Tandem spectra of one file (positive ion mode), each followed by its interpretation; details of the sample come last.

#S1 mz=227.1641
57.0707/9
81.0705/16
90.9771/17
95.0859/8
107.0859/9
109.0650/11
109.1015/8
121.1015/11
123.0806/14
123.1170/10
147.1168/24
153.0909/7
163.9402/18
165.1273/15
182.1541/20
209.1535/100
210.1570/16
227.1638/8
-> Ion C13H23O3+, likely [M+H]+ of C13H22O3; structure open. Elutes at 198 s.

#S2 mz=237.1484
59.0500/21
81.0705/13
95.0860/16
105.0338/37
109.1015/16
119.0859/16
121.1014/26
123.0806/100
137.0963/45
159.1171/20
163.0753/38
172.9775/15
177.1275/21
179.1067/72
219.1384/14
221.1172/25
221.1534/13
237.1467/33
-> Composition C14H21O3+; not identified further. Elutes at 185 s.

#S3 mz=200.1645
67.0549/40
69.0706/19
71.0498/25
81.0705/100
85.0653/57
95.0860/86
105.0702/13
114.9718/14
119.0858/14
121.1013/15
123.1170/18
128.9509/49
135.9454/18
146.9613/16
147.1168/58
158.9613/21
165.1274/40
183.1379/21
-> Composition C11H22NO2+; not identified further. Elutes at 176 s.

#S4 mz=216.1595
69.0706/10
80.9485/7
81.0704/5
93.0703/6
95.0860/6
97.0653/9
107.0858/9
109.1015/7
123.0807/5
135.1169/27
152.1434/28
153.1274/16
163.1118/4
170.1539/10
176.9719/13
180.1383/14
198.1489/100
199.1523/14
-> Ion C11H22NO3+, likely [M+H]+ of C11H21NO3; structure open. Elutes at 191 s.
Candidates for C11H21NO3 [M+H]+, with the chance of each: 11-amino-11-oxoundecanoic acid, NC(=O)CCCCCCCCCC(=O)O (in silico), p=17%; other, p=83%

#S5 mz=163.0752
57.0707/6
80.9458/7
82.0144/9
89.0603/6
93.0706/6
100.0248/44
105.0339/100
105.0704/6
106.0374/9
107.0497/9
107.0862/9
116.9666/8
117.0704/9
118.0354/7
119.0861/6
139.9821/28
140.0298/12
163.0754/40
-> Composition C10H11O2+; not identified further. May be an in-source fragment. Elutes at 194 s.

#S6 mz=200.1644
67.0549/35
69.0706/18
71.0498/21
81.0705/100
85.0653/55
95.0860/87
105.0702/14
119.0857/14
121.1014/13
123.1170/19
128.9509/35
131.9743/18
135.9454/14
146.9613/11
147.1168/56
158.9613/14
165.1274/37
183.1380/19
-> Composition C11H22NO2+; not identified further. Elutes at 208 s.

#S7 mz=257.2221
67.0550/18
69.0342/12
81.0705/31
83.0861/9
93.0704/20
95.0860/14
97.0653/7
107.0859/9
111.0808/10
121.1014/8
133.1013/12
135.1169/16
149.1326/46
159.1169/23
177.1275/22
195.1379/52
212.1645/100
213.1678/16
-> Composition C14H29N2O2+; not identified further. Another ion of the same compound would help confirm this. Elutes at 205 s.

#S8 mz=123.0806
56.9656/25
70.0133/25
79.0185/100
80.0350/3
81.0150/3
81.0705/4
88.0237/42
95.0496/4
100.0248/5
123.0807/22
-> Ion C8H11O+, likely [M+H]+ of C8H10O; structure open. Elutes at 195 s.

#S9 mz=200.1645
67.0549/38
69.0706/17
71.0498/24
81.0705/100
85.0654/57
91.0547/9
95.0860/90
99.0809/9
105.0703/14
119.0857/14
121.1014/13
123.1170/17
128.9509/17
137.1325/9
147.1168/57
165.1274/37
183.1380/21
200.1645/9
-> Composition C11H22NO2+; not identified further. Elutes at 197 s.

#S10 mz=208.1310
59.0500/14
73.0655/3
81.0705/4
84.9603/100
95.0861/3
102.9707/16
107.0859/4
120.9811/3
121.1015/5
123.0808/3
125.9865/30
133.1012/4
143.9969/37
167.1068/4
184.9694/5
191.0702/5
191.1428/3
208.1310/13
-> Unassigned. Elutes at 187 s.

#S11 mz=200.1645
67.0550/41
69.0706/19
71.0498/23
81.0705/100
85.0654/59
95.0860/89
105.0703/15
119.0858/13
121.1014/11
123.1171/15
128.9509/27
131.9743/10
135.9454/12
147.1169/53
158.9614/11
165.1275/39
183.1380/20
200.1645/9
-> Composition C11H22NO2+; not identified further. Elutes at 187 s.

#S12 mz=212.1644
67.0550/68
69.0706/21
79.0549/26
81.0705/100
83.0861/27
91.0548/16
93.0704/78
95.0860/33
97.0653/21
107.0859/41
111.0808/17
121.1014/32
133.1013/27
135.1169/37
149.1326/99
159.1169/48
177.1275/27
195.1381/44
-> Composition C12H22NO2+; not identified further. Elutes at 197 s.

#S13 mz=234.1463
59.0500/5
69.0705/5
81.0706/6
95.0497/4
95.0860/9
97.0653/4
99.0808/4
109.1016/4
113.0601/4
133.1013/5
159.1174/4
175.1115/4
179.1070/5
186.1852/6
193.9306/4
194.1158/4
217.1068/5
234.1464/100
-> Composition C12H21NNaO2+; not identified further. Another ion of the same compound would help confirm this. Elutes at 191 s.

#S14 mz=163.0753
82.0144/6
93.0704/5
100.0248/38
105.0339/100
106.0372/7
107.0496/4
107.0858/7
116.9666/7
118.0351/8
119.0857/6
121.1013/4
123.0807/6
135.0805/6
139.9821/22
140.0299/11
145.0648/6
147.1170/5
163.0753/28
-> Composition C10H11O2+; not identified further. Elutes at 204 s.
Candidates, with the chance of each: 3-hydroxypropyl benzoate, O=C(OCCCO)c1ccccc1 as [M+H-H2O]+, p=5%; Benzoylacetone, CC(=O)CC(=O)c1ccccc1 as [M+H]+, p=5%; Allyl benzoate, C=CCOC(=O)c1ccccc1 as [M+H]+, p=4%; other, p=86%

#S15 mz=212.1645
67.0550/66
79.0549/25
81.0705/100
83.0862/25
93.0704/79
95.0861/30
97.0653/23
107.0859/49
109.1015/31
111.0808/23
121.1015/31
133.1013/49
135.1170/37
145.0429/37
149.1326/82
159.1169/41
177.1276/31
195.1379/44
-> Composition C12H22NO2+; not identified further. Elutes at 186 s.

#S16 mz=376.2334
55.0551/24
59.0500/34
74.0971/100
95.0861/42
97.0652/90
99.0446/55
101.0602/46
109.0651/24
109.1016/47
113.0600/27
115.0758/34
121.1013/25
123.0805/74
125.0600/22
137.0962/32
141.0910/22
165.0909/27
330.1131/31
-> Composition C18H34NO7+; not identified further. Elutes at 185 s.

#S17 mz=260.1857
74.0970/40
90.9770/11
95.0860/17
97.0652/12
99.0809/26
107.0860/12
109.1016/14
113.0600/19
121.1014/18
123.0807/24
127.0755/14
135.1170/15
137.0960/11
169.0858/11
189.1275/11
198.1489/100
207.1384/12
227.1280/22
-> Composition C13H26NO4+; not identified further. Elutes at 178 s.

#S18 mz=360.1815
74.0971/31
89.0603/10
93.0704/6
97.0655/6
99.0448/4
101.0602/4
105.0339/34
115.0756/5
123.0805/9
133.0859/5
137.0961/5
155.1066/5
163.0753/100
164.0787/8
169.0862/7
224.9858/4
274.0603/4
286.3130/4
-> Composition C20H26NO5+; not identified further. Class: Benzene and substituted derivatives. Elutes at 169 s.

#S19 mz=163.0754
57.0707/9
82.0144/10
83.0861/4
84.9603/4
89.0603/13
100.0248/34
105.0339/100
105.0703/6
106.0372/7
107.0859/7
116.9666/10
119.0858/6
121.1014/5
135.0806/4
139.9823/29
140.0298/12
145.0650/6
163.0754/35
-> Composition C10H11O2+; not identified further. Elutes at 183 s.
Candidates for C10H10O2 [M+H]+, with the chance of each: Allyl benzoate, C=CCOC(=O)c1ccccc1, p=30%; Benzoylacetone, CC(=O)CC(=O)c1ccccc1, p=4%; other, p=66%

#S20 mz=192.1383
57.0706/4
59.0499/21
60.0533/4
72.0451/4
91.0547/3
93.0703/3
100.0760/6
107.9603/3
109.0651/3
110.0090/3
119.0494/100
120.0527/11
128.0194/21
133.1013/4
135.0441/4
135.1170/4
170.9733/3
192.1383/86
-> Composition C12H18NO+; not identified further. Class: Benzene and substituted derivatives. Elutes at 210 s.

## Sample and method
Instrument: Q Exactive
Study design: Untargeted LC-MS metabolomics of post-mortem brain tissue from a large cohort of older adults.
Run type: blank
Title: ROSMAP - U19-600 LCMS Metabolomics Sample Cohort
